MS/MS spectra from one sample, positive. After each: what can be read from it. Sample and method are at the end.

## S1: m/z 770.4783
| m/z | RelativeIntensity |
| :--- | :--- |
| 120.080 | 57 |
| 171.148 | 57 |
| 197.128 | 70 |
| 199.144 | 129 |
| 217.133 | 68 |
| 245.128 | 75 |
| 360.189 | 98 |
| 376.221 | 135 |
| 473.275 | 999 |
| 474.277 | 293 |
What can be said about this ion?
Ion C40H64N7O8+, likely [M+H]+ of C40H63N7O8; structure open. Likely class: Polypeptides. Retention time: 4.3 min.
Peaks: 120.080 C8H10N+; 197.128 C10H17N2O2+; 199.144 C10H19N2O2+; 217.133 C13H17N2O+; 245.128 C14H17N2O2+
Possible structures for C40H63N7O8 [M+H]+ (probability): 0.15 CC(C)CC(NC(=O)C(Cc1ccccc1)NC(=O)C1CCCN1C(=O)C1CCCN1C(=O)C(NC(=O)C(NC(=O)C(N)C(C)C)C(C)C)C(C)C)C(=O)O (in silico); 0.85 something else

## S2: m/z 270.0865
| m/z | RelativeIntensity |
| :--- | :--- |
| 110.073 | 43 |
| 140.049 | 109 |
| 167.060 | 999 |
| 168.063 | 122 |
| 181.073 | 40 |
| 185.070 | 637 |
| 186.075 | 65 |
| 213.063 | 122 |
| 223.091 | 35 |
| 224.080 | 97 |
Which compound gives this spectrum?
Ion C14H12N3O3+, likely [M+H]+ of C14H11N3O3; structure open. Likely class: Carboxylic acids and derivatives. Retention time: 4.6 min.
Peaks: 140.049 C10H6N+; 167.060 C11H7N2+; 185.070 C11H9N2O+ loss of C3H3NO2; 224.080 C13H10N3O+ loss of CH2O2
Possible structures for C14H11N3O3 [M+H]+ (probability): 0.09 O=C(O)CNC(=O)c1cc2c(cn1)[nH]c1ccccc12 (in silico); 0.08 O=C(O)CNC(=O)c1nccc2c1[nH]c1ccccc12 (in silico); 0.83 something else

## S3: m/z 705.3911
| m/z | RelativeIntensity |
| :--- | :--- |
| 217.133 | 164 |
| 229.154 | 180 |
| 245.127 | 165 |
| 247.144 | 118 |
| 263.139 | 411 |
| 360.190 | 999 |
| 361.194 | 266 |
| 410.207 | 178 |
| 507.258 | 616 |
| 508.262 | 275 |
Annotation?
Ion C38H53N6O7+, likely [M+H]+ of C38H52N6O7; structure open. Retention time: 4.2 min.
Peaks: 217.133 C13H17N2O+; 229.154 C11H21N2O3+; 247.144 C14H19N2O2+; 263.139 C14H19N2O3+

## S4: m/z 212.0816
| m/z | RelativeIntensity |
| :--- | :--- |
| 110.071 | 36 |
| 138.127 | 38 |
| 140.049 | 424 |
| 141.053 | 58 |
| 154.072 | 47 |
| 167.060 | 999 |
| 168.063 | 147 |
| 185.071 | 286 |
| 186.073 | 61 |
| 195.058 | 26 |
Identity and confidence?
Ion C12H10N3O+, likely [M+H]+ of C12H9N3O; structure open. Retention time: 4.5 min.
Peaks: 140.049 C10H6N+ loss of C2H4N2O; 167.060 C11H7N2+ loss of CH3NO; 185.071 C11H9N2O+ loss of HCN
Possible structures for C12H9N3O [M+H]+ (probability): 0.45 9H-Pyrido[3,4-b]indole-1-carboxamide, NC(=O)c1nccc2c1[nH]c1ccccc12; 0.14 9H-pyrido[3,4-b]indole-3-carboxamide, NC(=O)c1cc2c(cn1)[nH]c1ccccc12; 0.04 1H-indeno[1,2-b]pyrazine-2-carboxamide, NC(=O)c1cnc2c3ccccc3cc-2[nH]1; 0.37 something else

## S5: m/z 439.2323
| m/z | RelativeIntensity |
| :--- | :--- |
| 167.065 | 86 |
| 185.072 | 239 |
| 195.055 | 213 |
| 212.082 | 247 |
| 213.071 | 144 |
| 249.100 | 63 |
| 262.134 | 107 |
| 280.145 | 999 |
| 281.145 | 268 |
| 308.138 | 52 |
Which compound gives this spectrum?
Ion C24H31N4O4+, likely [M+H]+ of C24H30N4O4; structure open. Likely class: Carboxylic acids and derivatives. Retention time: 6.3 min.
Peaks: 185.072 C11H9N2O+; 195.055 C12H7N2O+; 212.082 C12H10N3O+; 213.071 C17H9+; 262.134 C17H16N3+; 280.145 C17H18N3O+; 308.138 C18H18N3O2+

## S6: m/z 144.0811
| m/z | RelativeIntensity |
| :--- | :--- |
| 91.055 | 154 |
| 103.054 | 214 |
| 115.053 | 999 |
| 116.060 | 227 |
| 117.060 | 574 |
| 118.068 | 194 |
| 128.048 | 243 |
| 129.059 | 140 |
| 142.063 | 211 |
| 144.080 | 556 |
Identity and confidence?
The ion is C10H10N+. Retention time: 4.9 min.
Peaks: 91.055 C7H7+ loss of C3H3N; 103.054 C8H7+ loss of C2H3N; 115.053 C9H7+ loss of CH3N; 128.048 C9H6N+ loss of CH4; 144.080 C10H10N+ (precursor)

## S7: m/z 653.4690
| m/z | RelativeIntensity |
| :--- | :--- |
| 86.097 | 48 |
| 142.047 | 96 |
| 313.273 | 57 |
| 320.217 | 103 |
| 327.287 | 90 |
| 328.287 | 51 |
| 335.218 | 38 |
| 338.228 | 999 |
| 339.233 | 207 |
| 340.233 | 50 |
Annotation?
Ion C34H66N2NaO8+, likely [2M+Na]+ of C17H33NO4; structure open. This ion alone may not settle the call. Retention time: 6.3 min.
Peaks: 86.097 C5H12N+; 142.047 C4H9NNaO3+; 313.273 C19H37O3+; 320.217 C17H31NNaO3+; 327.287 C20H39O3+; 338.228 C17H33NNaO4+

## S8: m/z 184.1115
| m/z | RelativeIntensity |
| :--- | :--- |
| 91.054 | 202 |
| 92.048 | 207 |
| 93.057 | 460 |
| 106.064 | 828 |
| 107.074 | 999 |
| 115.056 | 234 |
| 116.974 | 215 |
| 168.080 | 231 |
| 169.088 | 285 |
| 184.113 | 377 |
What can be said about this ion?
Ion C13H14N+, likely [M+H]+ of C13H13N; structure open. Retention time: 6.5 min.
Peaks: 91.054 C7H7+ loss of C6H7N; 92.048 C6H6N+ loss of C7H8; 106.064 C7H8N+ loss of C6H6; 115.056 C9H7+ loss of C4H7N; 168.080 C12H10N+ loss of CH4; 184.113 C13H14N+ (precursor)
Possible structures for C13H13N [M+H]+ (probability): 0.43 3-Methyl-N-phenylaniline, Cc1cccc(Nc2ccccc2)c1; 0.20 4-methyl-N-phenylaniline, Cc1ccc(Nc2ccccc2)cc1; 0.37 something else

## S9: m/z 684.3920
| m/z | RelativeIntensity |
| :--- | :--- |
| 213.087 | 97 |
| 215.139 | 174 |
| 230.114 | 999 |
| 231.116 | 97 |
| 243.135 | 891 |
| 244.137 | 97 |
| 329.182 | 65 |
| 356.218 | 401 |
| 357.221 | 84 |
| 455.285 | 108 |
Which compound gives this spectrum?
Ion C31H54N7O10+, likely [M+H]+ of C31H53N7O10; structure open. Likely class: Carboxylic acids and derivatives. Retention time: 3.2 min.
Peaks: 215.139 C10H19N2O3+

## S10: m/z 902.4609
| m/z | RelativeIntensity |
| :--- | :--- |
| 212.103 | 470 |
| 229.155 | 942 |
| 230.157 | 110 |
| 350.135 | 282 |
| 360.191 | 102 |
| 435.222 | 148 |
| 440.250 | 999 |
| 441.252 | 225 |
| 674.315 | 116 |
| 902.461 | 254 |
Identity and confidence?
Ion C42H64N9O13+, likely [M+H]+ of C42H63N9O13; structure open. Likely class: Peptidomimetics. Retention time: 3.7 min.
Peaks: 212.103 C9H14N3O3+; 229.155 C11H21N2O3+; 902.461 C42H64N9O13+ (precursor)
Possible structures for C42H63N9O13 [M+H]+ (probability): 0.14 CCC(C)C(NC(=O)C1CCCN1C(=O)C(CC(N)=O)NC(=O)C1CCCN1C(=O)C(NC(=O)C(CC(=O)O)NC(=O)C(CO)NC(=O)C(N)Cc1ccccc1)C(C)CC)C(=O)O; 0.86 something else

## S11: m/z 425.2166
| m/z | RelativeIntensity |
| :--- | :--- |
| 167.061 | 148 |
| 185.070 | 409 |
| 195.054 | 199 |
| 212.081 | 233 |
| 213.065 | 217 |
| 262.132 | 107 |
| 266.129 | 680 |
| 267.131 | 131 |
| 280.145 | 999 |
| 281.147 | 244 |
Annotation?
Ion C23H29N4O4+, likely [M+H]+ of C23H28N4O4; structure open. Retention time: 6.1 min.
Peaks: 167.061 C11H7N2+; 185.070 C11H9N2O+; 195.054 C12H7N2O+; 212.081 C12H10N3O+; 213.065 C12H9N2O2+; 266.129 C16H16N3O+; 280.145 C17H18N3O+
Possible structures for C23H28N4O4 [M+H]+ (probability): 0.22 CC(C)CC(NC(=O)c1cc2c(cn1)[nH]c1ccccc12)C(=O)NC(C(=O)O)C(C)C; 0.19 CCC(C)C(NC(=O)c1cc2c(cn1)[nH]c1ccccc12)C(=O)NC(C(=O)O)C(C)C; 0.59 something else

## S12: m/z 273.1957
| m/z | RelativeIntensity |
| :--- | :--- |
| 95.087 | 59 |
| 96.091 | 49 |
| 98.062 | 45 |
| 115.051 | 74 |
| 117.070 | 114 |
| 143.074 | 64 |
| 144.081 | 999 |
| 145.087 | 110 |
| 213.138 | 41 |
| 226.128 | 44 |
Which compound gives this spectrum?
Ion C17H25N2O+, likely [M+H]+ of C17H24N2O; structure open. Likely class: Indoles and derivatives. Retention time: 5.7 min.
Peaks: 95.087 C7H11+; 98.062 C5H8NO+; 117.070 C9H9+; 144.081 C10H10N+; 213.138 C14H17N2+ loss of C3H8O

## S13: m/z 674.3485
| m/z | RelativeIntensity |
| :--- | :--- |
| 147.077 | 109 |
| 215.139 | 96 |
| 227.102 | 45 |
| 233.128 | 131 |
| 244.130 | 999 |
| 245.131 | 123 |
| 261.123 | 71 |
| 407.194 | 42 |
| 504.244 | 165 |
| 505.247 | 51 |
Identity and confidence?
Ion C32H48N7O9+, likely [M+H]+ of C32H47N7O9; structure open. Retention time: 2.5 min.
Peaks: 147.077 C5H11N2O3+; 215.139 C10H19N2O3+; 233.128 C13H17N2O2+
Possible structures for C32H47N7O9 [M+H]+ (probability): 0.51 CC(N)C(=O)NC(C(=O)N1CCCC1C(=O)NC(Cc1ccc(O)cc1)C(=O)N1CCCC1C(=O)NC(CCC(N)=O)C(=O)O)C(C)C; 0.49 something else

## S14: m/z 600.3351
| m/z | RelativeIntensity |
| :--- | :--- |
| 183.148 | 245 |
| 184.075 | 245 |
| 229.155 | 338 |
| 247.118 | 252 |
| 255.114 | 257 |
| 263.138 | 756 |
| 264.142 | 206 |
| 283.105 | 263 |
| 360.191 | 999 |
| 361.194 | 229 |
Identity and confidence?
Ion C31H46N5O7+, likely [M+H]+ of C31H45N5O7; structure open. Likely class: Polypeptides. Retention time: 4.3 min.
Peaks: 184.075 C12H10NO+; 229.155 C11H21N2O3+; 255.114 C15H15N2O2+

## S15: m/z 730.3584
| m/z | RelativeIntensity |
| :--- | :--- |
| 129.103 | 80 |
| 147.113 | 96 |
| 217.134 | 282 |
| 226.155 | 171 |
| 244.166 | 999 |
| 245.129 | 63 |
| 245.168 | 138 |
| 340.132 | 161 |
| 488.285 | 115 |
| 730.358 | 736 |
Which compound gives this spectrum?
Ion C35H52N7O8S+, likely [M+H]+ of C35H51N7O8S; structure open. Retention time: 3.5 min.
Peaks: 129.103 C6H13N2O+; 147.113 C6H15N2O2+; 217.134 C13H17N2O+; 226.155 C11H20N3O2+; 244.166 C11H22N3O3+; 730.358 C35H52N7O8S+ (precursor)
Possible structures for C35H51N7O8S [M+H]+ (probability): 0.23 CSCCC(NC(=O)C1CCC(=O)N1)C(=O)N1CCCC1C(=O)NC(Cc1ccccc1)C(=O)N1CCCC1C(=O)NC(CCCCN)C(=O)O (in silico); 0.77 something else

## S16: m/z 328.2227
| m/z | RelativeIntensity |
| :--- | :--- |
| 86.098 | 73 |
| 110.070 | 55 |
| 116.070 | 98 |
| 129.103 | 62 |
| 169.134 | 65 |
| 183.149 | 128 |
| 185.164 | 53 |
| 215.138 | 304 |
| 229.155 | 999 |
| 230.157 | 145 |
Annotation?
Ion C16H30N3O4+, likely [M+H]+ of C16H29N3O4; structure open. Likely class: Carboxylic acids and derivatives. Retention time: 2.6 min.
Peaks: 86.098 C5H12N+; 110.070 C5H8N3+; 116.070 C5H10NO2+; 129.103 C6H13N2O+; 169.134 C9H17N2O+; 183.149 C10H19N2O+; 185.164 C10H21N2O+; 215.138 C10H19N2O3+; 229.155 C11H21N2O3+ loss of C5H9NO
Possible structures for C16H29N3O4 [M+H]+ (probability): 0.50 Diprotin B, CC(C)CC(NC(=O)C1CCCN1C(=O)C(N)C(C)C)C(=O)O; 0.31 CCC(C)C(NC(=O)C1CCCN1C(=O)C(N)C(C)C)C(=O)O; 0.19 something else

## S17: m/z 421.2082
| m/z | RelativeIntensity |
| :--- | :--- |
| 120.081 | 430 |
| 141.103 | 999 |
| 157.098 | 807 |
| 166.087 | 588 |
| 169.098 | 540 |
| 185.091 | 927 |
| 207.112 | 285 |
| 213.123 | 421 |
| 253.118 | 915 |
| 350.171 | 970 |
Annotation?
Ion C20H29N4O6+, likely [M+H]+ of C20H28N4O6; structure open. Retention time: 2.7 min.
Peaks: 120.081 C8H10N+; 141.103 C7H13N2O+; 157.098 C7H13N2O2+; 166.087 C9H12NO2+; 169.098 C8H13N2O2+; 185.091 C8H13N2O3+; 207.112 C11H15N2O2+; 213.123 C10H17N2O3+; 253.118 C12H17N2O4+; 350.171 C17H24N3O5+ loss of C3H5NO
Possible structures for C20H28N4O6 [M+H]+ (probability): 0.22 CC(N)C(=O)N1CCCC1C(=O)NC(CO)C(=O)NC(Cc1ccccc1)C(=O)O (in silico); 0.78 something else

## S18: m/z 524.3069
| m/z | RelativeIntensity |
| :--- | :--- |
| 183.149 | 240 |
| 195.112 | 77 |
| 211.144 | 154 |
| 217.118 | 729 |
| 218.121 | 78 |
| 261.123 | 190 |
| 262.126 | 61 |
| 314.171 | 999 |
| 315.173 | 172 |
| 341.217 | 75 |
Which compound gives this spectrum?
Ion C25H42N5O7+, likely [M+H]+ of C25H41N5O7; structure open. Likely class: Polypeptides. Retention time: 1.9 min.
Peaks: 183.149 C10H19N2O+; 211.144 C11H19N2O2+; 217.118 C9H17N2O4+; 261.123 C14H17N2O3+; 341.217 C16H29N4O4+
Possible structures for C25H41N5O7 [M+H]+ (probability): 0.10 CCC(C)C(NC(=O)C1CCCN1)C(=O)N1CCCC1C(=O)N1CCCC1C(=O)NC(C(=O)O)C(C)O (in silico); 0.04 CC(C)CC(NC(=O)C1CCCN1)C(=O)N1CCCC1C(=O)N1CCCC1C(=O)NC(C(=O)O)C(C)O (in silico); 0.86 something else

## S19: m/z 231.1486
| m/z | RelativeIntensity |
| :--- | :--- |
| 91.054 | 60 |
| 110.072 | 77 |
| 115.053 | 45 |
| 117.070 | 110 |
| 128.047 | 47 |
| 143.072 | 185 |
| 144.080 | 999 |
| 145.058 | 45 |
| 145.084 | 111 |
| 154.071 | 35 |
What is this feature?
Ion C14H19N2O+, likely [M+H]+ of C14H18N2O; structure open. Likely class: Indoles and derivatives. Retention time: 4.5 min.
Peaks: 91.054 C7H7+; 115.053 C9H7+; 117.070 C9H9+; 144.080 C10H10N+ loss of C4H9NO
Possible structures for C14H18N2O [M+H]+ (probability): 0.07 N-[2-(1H-indol-3-yl)ethyl]-2-methylpropanamide, CC(C)C(=O)NCCc1c[nH]c2ccccc12; 0.06 tryptamine-C4:0, CCCC(=O)NCCc1c[nH]c2ccccc12; 0.87 something else

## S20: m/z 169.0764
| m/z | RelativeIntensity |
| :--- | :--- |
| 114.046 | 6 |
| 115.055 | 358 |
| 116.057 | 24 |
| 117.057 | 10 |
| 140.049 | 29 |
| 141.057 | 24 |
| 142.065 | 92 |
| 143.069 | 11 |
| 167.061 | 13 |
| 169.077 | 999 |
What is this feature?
Putatively Norharman (C11H8N2, [M+H]+): c1ccc2c(c1)[nH]c1cnccc12 Could also be Carboline (c1ccc2c(c1)[nH]c1ncccc12). Belongs to Organoheterocyclic compounds > Indoles and derivatives. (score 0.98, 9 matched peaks). Retention time: 2.7 min.
Peaks: 115.055 C9H7+ loss of C2H2N2; 140.049 C10H6N+ loss of CH3N; 142.065 C10H8N+ loss of HCN; 169.077 C11H9N2+ (precursor)

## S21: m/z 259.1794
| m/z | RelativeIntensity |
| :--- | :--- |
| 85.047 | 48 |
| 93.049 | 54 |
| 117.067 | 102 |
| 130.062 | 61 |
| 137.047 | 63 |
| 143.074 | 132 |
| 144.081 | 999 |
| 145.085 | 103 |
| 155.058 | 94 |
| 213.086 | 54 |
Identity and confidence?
Ion C16H23N2O+, likely [M+H]+ of C16H22N2O; structure open. Retention time: 5.4 min.
Peaks: 144.081 C10H10N+
Possible structures for C16H22N2O [M+H]+ (probability): 0.30 tryptamine-C6:0, CCCCCC(=O)NCCc1c[nH]c2ccccc12; 0.03 N-[2-(1H-indol-3-yl)ethyl]-3-methylpentanamide, CCC(C)CC(=O)NCCc1c[nH]c2ccccc12 (in silico); 0.67 something else

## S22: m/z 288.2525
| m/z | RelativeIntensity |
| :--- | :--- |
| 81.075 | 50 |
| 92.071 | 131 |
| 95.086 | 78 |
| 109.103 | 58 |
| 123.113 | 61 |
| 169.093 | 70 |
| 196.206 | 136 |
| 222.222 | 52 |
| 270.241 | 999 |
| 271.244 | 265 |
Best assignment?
The ion is C16H34NO3+. Retention time: 6.0 min.
Peaks: 92.071 C3H10NO2+; 95.086 C7H11+; 109.103 C8H13+; 196.206 C13H26N+ loss of C3H8O3; 222.222 C15H28N+ loss of CH6O3; 270.241 C16H32NO2+ loss of H2O

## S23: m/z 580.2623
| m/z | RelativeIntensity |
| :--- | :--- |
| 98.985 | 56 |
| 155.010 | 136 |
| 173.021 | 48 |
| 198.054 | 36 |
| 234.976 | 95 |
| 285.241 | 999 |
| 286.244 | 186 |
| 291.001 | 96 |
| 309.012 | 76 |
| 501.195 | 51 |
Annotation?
The ion is C22H48NO12P2+. Likely class: Glycerophospholipids. Retention time: 5.6 min.
Peaks: 98.985 H4O4P+; 155.010 C3H8O5P+; 173.021 C3H10O6P+; 234.976 C3H9O8P2+; 285.241 C17H33O3+

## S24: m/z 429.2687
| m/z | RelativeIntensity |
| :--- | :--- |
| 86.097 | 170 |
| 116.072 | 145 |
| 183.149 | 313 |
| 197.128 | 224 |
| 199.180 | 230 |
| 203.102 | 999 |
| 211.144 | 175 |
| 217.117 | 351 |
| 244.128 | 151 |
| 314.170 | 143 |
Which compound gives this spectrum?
Ion C20H37N4O6+, likely [M+H]+ of C20H36N4O6; structure open. Likely class: Polypeptides. Retention time: 2.3 min.
Peaks: 86.097 C5H12N+; 116.072 C5H10NO2+; 183.149 C10H19N2O+; 197.128 C10H17N2O2+; 199.180 C11H23N2O+; 203.102 C8H15N2O4+; 211.144 C11H19N2O2+; 217.117 C9H17N2O4+; 244.128 C10H18N3O4+; 314.170 C14H24N3O5+

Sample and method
Source given for the study: environmental samples
Mass spectrometer: maXis
Preparation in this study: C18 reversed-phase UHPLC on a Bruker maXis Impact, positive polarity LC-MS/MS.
Setting: cave
Material: bacterial isolate
Data set: Cave Bacteria Metabolic Profiling
Keywords: Cave Bacteria
